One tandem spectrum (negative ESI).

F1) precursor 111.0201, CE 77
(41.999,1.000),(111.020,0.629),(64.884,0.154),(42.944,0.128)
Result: Ion formula C4H3N2O2-; adduct and structure open. tR 6.1 min.
Annotated peaks: 111.020 = C4H3N2O2- (precursor) | 41.999 = CNO- loss of C3H3NO

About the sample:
Species: Escherichia coli
Mass spectrometer: Thermo Orbitrap Exploris 240
Sample metadata: time: 2 h; material: bacterial cell pellet; strain: clinical isolate; treatment: untreated growth control; sample source: E coli bacteria medium supernatant; timepoint: 2h
Project: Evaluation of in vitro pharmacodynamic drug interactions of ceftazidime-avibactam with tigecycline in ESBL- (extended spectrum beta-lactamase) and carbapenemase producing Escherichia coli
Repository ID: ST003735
